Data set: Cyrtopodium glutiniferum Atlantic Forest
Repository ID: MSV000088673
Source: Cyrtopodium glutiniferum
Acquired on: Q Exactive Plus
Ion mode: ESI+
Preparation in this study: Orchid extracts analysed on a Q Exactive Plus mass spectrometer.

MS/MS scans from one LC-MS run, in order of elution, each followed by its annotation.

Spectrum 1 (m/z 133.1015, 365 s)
55.0553/48 C4H7+ (C6H6 lost) | 69.0707/67 C5H9+ (C5H4 lost) | 70.0660/44 | 79.0550/66 C6H7+ (C4H6 lost) | 91.0549/242 C7H7+ (C3H6 lost) | 93.0707/54 C7H9+ (C3H4 lost) | 105.0705/999 C8H9+ (C2H4 lost) | 106.0659/39 | 106.0739/172 | 116.0714/42 | 117.0705/50 C9H9+ (CH4 lost) | 118.0783/68 | 131.0861/78 | 133.1017/962 C10H13+ (precursor)
Annotation: Composition C10H13+; not identified further. Likely class: Benzene and substituted derivatives. Confidence 1.00.

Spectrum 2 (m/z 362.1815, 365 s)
85.0292/120 C4H5O2+ | 109.0287/129 C6H5O2+ | 110.0719/629 | 123.0446/999 C7H7O2+ | 124.0478/88 | 127.0394/117 C6H7O3+ | 137.0600/167 C8H9O2+ | 154.0866/199 C8H12NO2+ | 156.0771/339 | 183.1021/97 C10H15O3+ (C6H13NO5 lost) | 187.0609/116 C8H11O5+ (C8H17NO3 lost) | 205.0722/130 C8H13O6+ (C8H15NO2 lost) | 301.1563/94 | 345.1473/101
Annotation: C16H28NO8+; most likely C16H24O8 as [M+NH4]+. No structure assigned. Confidence 0.98.

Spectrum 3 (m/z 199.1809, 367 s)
74.0972/999 C4H12N+ (C7H11NO lost) | 83.0862/90 C6H11+ (C5H12N2O lost) | 84.0816/112 C5H10N+ (C6H13NO lost) | 93.0706/87 C7H9+ (C4H14N2O lost) | 100.0764/313 C5H10NO+ (C6H13N lost) | 121.0765/111 | 135.0921/99 | 139.0760/102 | 154.0862/137 | 163.0872/182 | 172.0762/157 | 181.0988/105 | 182.0816/136 | 199.1812/377 C11H23N2O+ (precursor)
Annotation: C11H23N2O+; most likely C11H22N2O as [M+H]+. No structure assigned. Confidence 0.92.
Chance of each structure for C11H22N2O [M+H]+: 3-cyclohexyl-1,1-diethylurea, CCN(CC)C(=O)NC1CCCCC1 (0.16) | 3-(cyclopentylmethyl)-1,1-diethylurea, CCN(CC)C(=O)NCC1CCCC1 (0.05) | other (0.79)

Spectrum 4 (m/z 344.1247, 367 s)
70.0659/34 C4H8N+ | 91.0549/33 C7H7+ | 95.0612/34 C5H7N2+ | 110.0719/621 C5H8N3+ | 111.0754/32 | 117.0705/190 C9H9+ | 136.0510/233 C6H6N3O+ | 161.0602/42 C10H9O2+ (C7H9N3O3 lost) | 280.1086/219 C16H14N3O2+ (CH2O2 + H2O lost) | 281.1118/50 | 298.1194/436 C16H16N3O3+ (CH2O2 lost) | 299.1224/123 | 326.1149/58 C17H16N3O4+ (H2O lost) | 344.1249/999 C17H18N3O5+ (precursor)
Annotation: C17H18N3O5+; most likely C17H17N3O5 as [M+H]+. No structure assigned. Likely class: Carboxylic acids and derivatives. Confidence 0.81.

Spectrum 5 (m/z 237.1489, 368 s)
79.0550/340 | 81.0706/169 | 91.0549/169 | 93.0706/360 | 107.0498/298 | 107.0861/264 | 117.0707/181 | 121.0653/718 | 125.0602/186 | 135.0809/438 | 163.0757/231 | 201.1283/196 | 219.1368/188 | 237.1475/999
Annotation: Unassigned.

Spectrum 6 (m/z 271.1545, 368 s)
71.0500/365 C4H7O+ | 79.0550/321 C6H7+ (C8H16O5 lost) | 81.0706/302 C6H9+ (C8H14O5 lost) | 87.0449/297 C4H7O2+ (C10H16O3 lost) | 93.0706/352 C7H9+ (C7H14O5 lost) | 95.0863/362 C7H11+ (C7H12O5 lost) | 99.0447/327 C5H7O2+ (C9H16O3 lost) | 107.0499/453 C7H7O+ (C7H16O4 lost) | 109.0655/565 C7H9O+ (C7H14O4 lost) | 121.0655/297 C8H9O+ (C6H14O4 lost) | 123.0810/340 C8H11O+ (C6H12O4 lost) | 137.0602/773 C8H9O2+ (C6H14O3 lost) | 235.1335/999 C14H19O3+ (2 H2O lost) | 253.1440/378 C14H21O4+ (H2O lost)
Annotation: C14H23O5+; most likely C14H22O5 as [M+H]+. No structure assigned. Confidence 0.96.

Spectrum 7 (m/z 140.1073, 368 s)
67.0551/252 C5H7+ (C3H7NO lost) | 71.0500/432 C4H7O+ (C4H7N lost) | 81.0343/164 C5H5O+ (C3H9N lost) | 81.0706/437 C6H9+ (C2H5NO lost) | 94.0659/199 C6H8N+ (C2H6O lost) | 95.0499/186 C6H7O+ (C2H7N lost) | 95.0863/419 C7H11+ (CH3NO lost) | 97.0655/135 C6H9O+ (C2H5N lost) | 112.0762/107 C6H10NO+ (C2H4 lost) | 122.0606/284 | 122.0970/217 C8H12N+ (H2O lost) | 123.0558/137 | 123.0814/128 C8H11O+ (NH3 lost) | 140.1074/999 C8H14NO+ (precursor)
Annotation: Composition C8H14NO+; not identified further. Confidence 0.94.

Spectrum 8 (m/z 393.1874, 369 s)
72.0816/79 C4H10N+ | 84.0451/256 C4H6NO+ | 96.0451/125 C5H6NO+ | 98.0608/85 C5H8NO+ | 126.0555/394 C6H8NO2+ | 138.0553/999 C7H8NO2+ | 139.0589/80 | 144.0660/192 C6H10NO3+ | 144.1023/159 C7H14NO2+ | 168.0660/284 C8H10NO3+ | 186.0767/144 C8H12NO4+ | 190.1079/156 C8H16NO4+ | 375.1774/192 C16H27N2O8+ (H2O lost) | 376.1807/50
Annotation: C16H29N2O9+; most likely C16H28N2O9 as [M+H]+. No structure assigned. Confidence 1.00.
Chance of each structure for C16H28N2O9 [M+H]+: CC(=O)NC1C(O)OC(CO)C(O)C1OC(C)C(=O)NC(C(=O)O)C(C)C (in silico) (0.10) | CC(=O)NC(C=O)C(OC(C)C(=O)NC(C(=O)O)C(C)C)C(O)C(O)CO (in silico) (0.03) | other (0.87)

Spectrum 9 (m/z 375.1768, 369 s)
72.0816/84 C4H10N+ | 84.0451/257 C4H6NO+ | 96.0451/135 C5H6NO+ | 98.0607/94 C5H8NO+ | 109.0290/40 | 126.0554/385 C6H8NO2+ | 138.0553/999 C7H8NO2+ | 139.0589/91 | 144.0659/197 C6H10NO3+ | 144.1023/150 C7H14NO2+ | 168.0659/267 C8H10NO3+ | 186.0766/164 C8H12NO4+ (C8H15NO4 lost) | 190.1079/154 C8H16NO4+ (C8H11NO4 lost) | 375.1770/120 C16H27N2O8+ (precursor)
Annotation: Ion formula probably C16H27N2O8+. Confidence 0.83.

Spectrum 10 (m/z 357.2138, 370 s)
70.0660/999 C4H8N+ | 72.0815/198 C4H10N+ | 84.0451/312 C4H6NO+ | 84.0814/158 C5H10N+ | 86.0971/710 C5H12N+ | 107.0497/207 C7H7O+ | 116.0711/198 C5H10NO2+ | 126.0555/176 C6H8NO2+ | 138.0553/484 C7H8NO2+ | 143.0820/177 C6H11N2O2+ | 144.1023/151 C7H14NO2+ | 155.0820/150 C7H11N2O2+ | 197.1286/159 C10H17N2O2+ (C6H12N2O3 lost) | 357.2094/295
Annotation: C16H29N4O5+; most likely C16H28N4O5 as [M+H]+. No structure assigned. Confidence 0.97.

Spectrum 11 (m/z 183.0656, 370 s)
53.0395/67 C4H5+ (C5H6O4 lost) | 67.0550/62 C5H7+ (C4H4O4 lost) | 95.0499/863 C6H7O+ (C3H4O3 lost) | 96.0532/72 | 99.0448/93 C5H7O2+ (C4H4O2 lost) | 123.0446/999 C7H7O2+ (C2H4O2 lost) | 123.0807/34 | 124.0480/106 | 140.0471/311 C7H8O3+• | 140.1073/63 | 155.0706/300 C8H11O3+ (CO lost) | 156.0738/36 | 166.0863/35 | 183.0657/84 C9H11O4+ (precursor)
Annotation: Composition C9H11O4+; not identified further. May be an in-source fragment. Confidence 1.00.

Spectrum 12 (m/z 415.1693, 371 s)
72.0813/15 | 83.0108/12 | 113.0215/21 C3H6NaO3+ | 208.0588/28 C8H11NNaO4+ | 212.0894/27 | 226.0692/142 C8H13NNaO5+ (C8H15NO4 lost) | 227.0723/16 | 244.0796/94 C8H15NNaO6+ (C8H13NO3 lost) | 245.0843/10 | 298.0901/35 | 316.1010/486 C11H19NNaO8+ (C5H9NO lost) | 317.1042/70 | 415.1697/999 C16H28N2NaO9+ (precursor)
Annotation: C16H28N2NaO9+; most likely C16H28N2O9 as [M+Na]+. No structure assigned. Confidence 0.98.
Chance of each structure for C16H28N2O9 [M+Na]+: CC(=O)NC1C(O)OC(CO)C(O)C1OC(C)C(=O)NC(C(=O)O)C(C)C (in silico) (0.11) | CC(=O)NC(C=O)C(OC(C)C(=O)NC(C(=O)O)C(C)C)C(O)C(O)CO (in silico) (0.07) | other (0.82)

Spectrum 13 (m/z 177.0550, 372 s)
88.0223/552 | 89.0392/243 C7H5+ (C3H4O3 lost) | 91.0550/156 C7H7+ (C3H2O3 lost) | 103.0550/122 C8H7+ (C2H2O3 lost) | 117.0341/524 C8H5O+ (C2H4O2 lost) | 121.0653/248 C8H9O+ (C2O2 lost) | 131.0496/164 C9H7O+ (CH2O2 lost) | 134.0364/122 C8H6O2+• | 145.0289/999 C9H5O2+ (CH4O lost) | 149.0241/113 C8H5O3+ (C2H4 lost) | 149.0603/467 C9H9O2+ (CO lost) | 150.0917/169 | 160.0757/149 | 177.0545/732 C10H9O3+ (precursor)
Annotation: Composition C10H9O3+; not identified further. Confidence 1.00.

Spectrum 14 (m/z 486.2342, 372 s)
70.0660/216 | 86.0973/66 | 95.0499/141 C6H7O+ | 102.0920/98 | 107.0497/81 C7H7O+ | 123.0446/377 C7H7O2+ | 140.0471/72 | 141.1026/57 | 155.0706/290 C8H11O3+ | 183.0658/999 C9H11O4+ | 184.0692/83 | 213.1242/112 | 243.0871/316 C11H15O6+ | 381.2138/72 C17H33O9+ (C6H3NO lost)
Annotation: Composition C23H36NO10+; not identified further. Confidence 1.00.

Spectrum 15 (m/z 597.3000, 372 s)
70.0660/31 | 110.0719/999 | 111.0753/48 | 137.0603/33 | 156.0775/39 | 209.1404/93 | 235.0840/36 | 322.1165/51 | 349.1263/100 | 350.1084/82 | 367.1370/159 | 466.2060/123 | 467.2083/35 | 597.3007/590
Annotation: No annotation.

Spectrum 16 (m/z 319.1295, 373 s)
70.0660/999 C4H8N+ | 88.0765/299 C4H10NO+ | 107.0499/281 C7H7O+ | 120.0813/480 C8H10N+ (C8H9NO5 lost) | 127.0394/94 C6H7O3+ (C10H12N2O2 lost) | 138.0549/73 C7H8NO2+ (C9H11NO3 lost) | 173.0925/757 C7H13N2O3+ (C9H6O2 lost) | 194.1178/106 C11H16NO2+ (C5H3NO3 lost) | 202.1077/101 | 211.0874/76 C13H11N2O+ (C3H8O4 lost) | 217.1348/77 C13H17N2O+ (C3H2O4 lost) | 245.1289/105 C14H17N2O2+ (C2H2O3 lost) | 301.1170/92 | 319.1302/408 C16H19N2O5+ (precursor)
Annotation: Composition C16H19N2O5+; not identified further. Confidence 0.94.

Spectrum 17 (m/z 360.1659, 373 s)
69.0707/68 C5H9+ | 70.0660/213 | 85.0291/191 C4H5O2+ | 107.0498/292 C7H7O+ | 121.0651/68 C8H9O+ | 131.0496/122 C9H7O+ | 145.0499/56 C6H9O4+ | 149.0601/68 C9H9O2+ | 162.0553/93 C9H8NO2+ (C7H18O6 lost) | 163.0599/59 | 163.0756/165 C10H11O2+ (C6H15NO6 lost) | 181.0863/999 C10H13O3+ (C6H13NO5 lost) | 182.0898/142 | 292.1399/89 C12H22NO7+ (C4H4O lost)
Annotation: Composition C16H26NO8+; not identified further. Confidence 1.00.

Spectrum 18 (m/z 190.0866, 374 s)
69.0343/168 C4H5O+ (C7H7NO lost) | 81.0343/56 C5H5O+ (C6H7NO lost) | 91.0550/67 C7H7+ (C4H5NO2 lost) | 105.0706/62 C8H9+ (C3H3NO2 lost) | 107.0861/73 C8H11+ (C3HNO2 lost) | 122.0608/72 C7H8NO+ (C4H4O lost) | 131.0860/182 C10H11+ (CHNO2 lost) | 133.0653/60 C9H9O+ (C2H3NO lost) | 145.1017/109 | 149.0236/189 | 149.0969/77 | 163.1118/67 | 172.0760/224 C11H10NO+ (H2O lost) | 190.0866/999 C11H12NO2+ (precursor)
Annotation: Composition C11H12NO2+; not identified further. Confidence 0.96.

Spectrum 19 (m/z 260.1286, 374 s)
86.0973/59 C5H12N+ (C10H6O3 lost) | 107.0497/271 C7H7O+ (C8H11NO2 lost) | 112.0767/59 C6H10NO+ (C9H8O2 lost) | 120.0811/53 C8H10N+ (C7H8O3 lost) | 121.0653/38 | 140.0707/61 C7H10NO2+ (C8H8O lost) | 148.0761/243 C9H10NO+ (C6H8O2 lost) | 153.9995/47 | 166.0868/999 C9H12NO2+ (C6H6O lost) | 167.0905/125 | 214.1234/714 C14H16NO+ (CH2O2 lost) | 215.1270/118 | 242.1181/41 C15H16NO2+ (H2O lost) | 260.1288/930 C15H18NO3+ (precursor)
Annotation: C15H18NO3+; most likely C15H17NO3 as [M+H]+. No structure assigned. Confidence 0.91.

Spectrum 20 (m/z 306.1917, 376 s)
69.0344/310 C4H5O+ | 74.0609/233 | 81.0341/168 C5H5O+ | 85.0291/738 C4H5O2+ | 97.0291/241 C5H5O2+ | 99.0447/423 C5H7O2+ | 103.0396/999 C4H7O3+ | 109.0289/193 C6H5O2+ (C8H23NO4 lost) | 127.0395/967 C6H7O3+ (C8H21NO3 lost) | 145.0499/426 C6H9O4+ (C8H19NO2 lost) | 163.0604/209 C6H11O5+ (C8H17NO lost) | 187.0611/153 | 219.1753/215 | 235.1327/155
Annotation: Composition C14H28NO6+; not identified further. Confidence 0.99.

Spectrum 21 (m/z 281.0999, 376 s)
85.0288/14 C4H5O2+ (C8H13NaO4 lost) | 87.0445/6 C4H7O2+ (C8H11NaO4 lost) | 98.0608/34 | 152.0692/11 | 163.0389/11 C9H7O3+ (C3H11NaO3 lost) | 167.0707/23 C9H11O3+ (C3H7NaO3 lost) | 195.0655/11 C10H11O4+ (C2H7NaO2 lost) | 197.0903/11 | 206.0556/125 C9H11NaO4+• | 207.0606/15 | 250.0816/11 | 264.1229/7 | 281.1003/999 C12H18NaO6+ (precursor)
Annotation: C12H18NaO6+; most likely C12H18O6 as [M+Na]+. No structure assigned. Confidence 0.97.
Chance of each structure for C12H18O6 [M+Na]+: 3-[4-(hydroxymethyl)-2,6-dimethoxyphenoxy]propane-1,2-diol, COc1cc(CO)cc(OC)c1OCC(O)CO (0.20) | 3-(3,4,5-trimethoxyphenoxy)propane-1,2-diol, COc1cc(OCC(O)CO)cc(OC)c1OC (0.12) | COc1cc(CO)cc(OC)c1OC(CO)CO (in silico) (0.06) | other (0.62)

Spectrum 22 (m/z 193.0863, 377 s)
87.0448/96 C4H7O2+ (C7H6O lost) | 91.0549/41 C7H7+ (C4H6O3 lost) | 98.0606/41 | 105.0705/268 C8H9+ (C3H4O3 lost) | 108.0450/142 | 115.0547/40 C9H7+ (C2H6O3 lost) | 117.0340/108 C8H5O+ (C3H8O2 lost) | 133.0653/252 C9H9O+ (C2H4O2 lost) | 135.0446/40 C8H7O2+ (C3H6O lost) | 145.0288/533 C9H5O2+ (C2H8O lost) | 149.0602/74 C9H9O2+ (C2H4O lost) | 161.0601/297 C10H9O2+ (CH4O lost) | 162.0635/42 | 177.0551/999 C10H9O3+ (CH4 lost)
Annotation: Composition C11H13O3+; not identified further. May be an in-source fragment. Confidence 1.00.

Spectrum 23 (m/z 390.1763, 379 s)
70.0660/188 | 71.0863/152 C5H11+ | 84.0816/168 | 85.0292/197 C4H5O2+ | 107.0498/503 C7H7O+ | 109.0289/126 C6H5O2+ | 127.0395/192 C6H7O3+ | 137.0603/183 C8H9O2+ | 149.0238/999 C8H5O3+ | 167.0346/163 C8H7O4+ | 187.0606/227 C8H11O5+ | 211.1448/206 | 229.1554/307 | 284.1616/115
Annotation: C17H28NO9+; most likely C17H24O9 as [M+NH4]+. No structure assigned. Confidence 0.94.

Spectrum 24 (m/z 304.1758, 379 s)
70.0658/174 | 85.0292/276 C4H5O2+ | 86.0607/230 | 107.0498/999 C7H7O+ (C7H19NO5 lost) | 107.0862/814 C8H11+ (C6H15NO6 lost) | 122.0603/268 | 123.0807/154 C8H11O+ (C6H15NO5 lost) | 125.0965/180 C8H13O+ (C6H13NO5 lost) | 127.0396/175 C6H7O3+ (C8H19NO3 lost) | 137.0602/263 C8H9O2+ (C6H17NO4 lost) | 143.1071/212 C8H15O2+ (C6H11NO4 lost) | 150.0548/267 | 259.1441/176 | 287.1413/309
Annotation: Composition C14H26NO6+; not identified further. Confidence 0.98.

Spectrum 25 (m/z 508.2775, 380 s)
72.0816/397 C4H10N+ | 86.0972/417 C5H12N+ | 91.0549/39 | 119.0497/52 C8H7O+ | 133.0612/166 C4H9N2O3+ | 136.0761/999 C8H10NO+ | 137.0797/82 | 185.1654/194 C10H21N2O+ | 213.1603/151 C11H21N2O2+ | 279.0982/59 C13H15N2O5+ | 296.1249/452 C13H18N3O5+ | 297.1281/75 | 376.2239/101 C20H30N3O4+ (C4H8N2O3 lost) | 508.2781/163 C24H38N5O7+ (precursor)
Annotation: C24H38N5O7+; most likely C24H37N5O7 as [M+H]+. No structure assigned. Likely class: Polypeptides. Confidence 1.00.

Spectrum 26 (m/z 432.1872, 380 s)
70.0659/301 | 72.0816/541 | 81.0341/148 C5H5O+ | 85.0291/220 C4H5O2+ | 86.0972/712 | 87.1003/125 | 97.0292/121 C5H5O2+ | 107.0497/999 C7H7O+ | 109.0288/310 C6H5O2+ | 120.0812/112 | 123.0444/144 C7H7O2+ | 127.0398/451 C6H7O3+ | 143.1181/147 | 187.0603/232 C8H11O5+
Annotation: Composition C19H30NO10+; not identified further. Confidence 1.00.

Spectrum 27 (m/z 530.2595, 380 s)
86.0972/34 C5H12N+ | 155.0430/53 C4H8N2NaO3+ | 164.0688/28 C7H11NNaO2+ | 204.0638/40 C9H11NNaO3+ | 253.1527/49 | 370.2113/143 | 371.2145/40 | 415.2325/29 C20H32N4NaO4+ (C4H5NO3 lost) | 416.2166/83 | 441.2485/323 C22H34N4NaO4+ (C2H3NO3 lost) | 442.2520/92 | 513.2334/114 C24H34N4NaO7+ (NH3 lost) | 514.2360/38 | 530.2601/999 C24H37N5NaO7+ (precursor)
Annotation: Composition C24H37N5NaO7+; not identified further. Confidence 1.00.

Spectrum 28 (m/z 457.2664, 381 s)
70.0659/999 C4H8N+ | 72.0816/159 C4H10N+ | 86.0972/610 C5H12N+ | 112.0876/82 C5H10N3+ | 137.0601/172 C8H9O2+ | 175.1196/123 C6H15N4O2+ | 231.0656/95 C13H11O4+ | 243.0662/92 C14H11O4+ | 245.1139/807 C10H17N2O5+ | 246.1172/107 | 261.0764/140 | 271.1774/79 C12H23N4O3+ (C9H14O4 lost) | 296.1289/93 C18H18NO3+ (C3H19N3O4 lost) | 345.2256/325
Annotation: C21H37N4O7+; most likely C21H36N4O7 as [M+H]+. No structure assigned. Confidence 0.99.

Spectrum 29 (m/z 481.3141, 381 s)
70.0660/212 C4H8N+ | 72.0816/356 C4H10N+ | 86.0972/946 C5H12N+ | 107.0496/138 C7H7O+ | 110.0719/736 C5H8N3+ | 123.0443/62 C7H7O2+ | 136.0762/243 C8H10NO+ | 137.0603/104 C8H9O2+ | 156.0772/999 C6H10N3O2+ | 185.1651/238 C10H21N2O+ | 213.1598/97 | 269.1620/203 C12H21N4O3+ | 319.1289/106 | 481.3156/864 C23H41N6O5+ (precursor)
Annotation: C23H41N6O5+; most likely C23H40N6O5 as [M+H]+. No structure assigned. Likely class: Polypeptides. Confidence 0.95.

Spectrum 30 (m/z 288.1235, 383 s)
103.0549/33 | 107.0499/48 C7H7O+ (C9H11NO3 lost) | 120.0813/999 C8H10N+ (C8H8O4 lost) | 121.0848/102 | 123.0446/711 C7H7O2+ (C9H11NO2 lost) | 124.0480/79 | 127.0397/25 | 131.0497/36 | 137.0601/24 | 149.0602/26 | 166.0868/651 C9H12NO2+ (C7H6O2 lost) | 167.0903/89 | 202.0871/22 | 288.1222/34 C16H18NO4+ (precursor)
Annotation: C16H18NO4+; most likely C16H17NO4 as [M+H]+. No structure assigned. Likely class: Carboxylic acids and derivatives. Confidence 0.98.

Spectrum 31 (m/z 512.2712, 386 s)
85.0291/335 C4H5O2+ | 93.0706/695 C7H9+ | 95.0862/116 C7H11+ | 97.0291/80 C5H5O2+ | 107.0862/200 C8H11+ | 109.1018/726 C8H13+ | 127.0395/92 C6H7O3+ | 135.1172/999 C10H15+ | 136.1205/87 | 145.0499/135 C6H9O4+ | 153.1278/638 C10H17O+ | 297.1703/444 | 315.1807/142 | 325.1138/88 C12H21O10+ (C10H21NO2 lost)
Annotation: C22H42NO12+; most likely C22H38O12 as [M+NH4]+. No structure assigned. Likely class: Prenol lipids. Confidence 0.96.

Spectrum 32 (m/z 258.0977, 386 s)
107.0498/834 C7H7O+ (C4H9NO5 lost) | 133.0653/250 C9H9O+ (C2H7NO5 lost) | 144.0812/999 | 145.0851/121 | 161.0602/515 C10H9O2+ (CH7NO4 lost) | 162.0634/71 | 167.0704/97 C9H11O3+ (C2H5NO3 lost) | 177.0554/110 C10H9O3+ (CH7NO3 lost) | 195.0660/465 C10H11O4+ (CH5NO2 lost) | 196.0686/72 | 205.0501/526 C11H9O4+ (2 H2O + NH3 lost) | 206.0530/70 | 217.0981/396 | 223.0610/194 C11H11O5+ (H2O + NH3 lost)
Annotation: Composition C11H16NO6+; not identified further. Confidence 0.99.

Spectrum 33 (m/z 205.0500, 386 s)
69.0344/121 C4H5O+ (C7H4O3 lost) | 81.0343/150 C5H5O+ (C6H4O3 lost) | 85.0292/176 C4H5O2+ (C7H4O2 lost) | 97.0291/147 C5H5O2+ (C6H4O2 lost) | 105.0706/238 C8H9+ (C3O4 lost) | 127.0395/99 | 133.0653/933 C9H9O+ (C2O3 lost) | 134.0687/113 | 149.0239/126 C8H5O3+ (C3H4O lost) | 161.0602/999 C10H9O2+ (CO2 lost) | 162.0637/178 | 177.0553/102 C10H9O3+ (CO lost) | 187.0394/152 C11H7O3+ (H2O lost) | 205.0498/120 C11H9O4+ (precursor)
Annotation: Composition C11H9O4+; not identified further. Confidence 1.00.
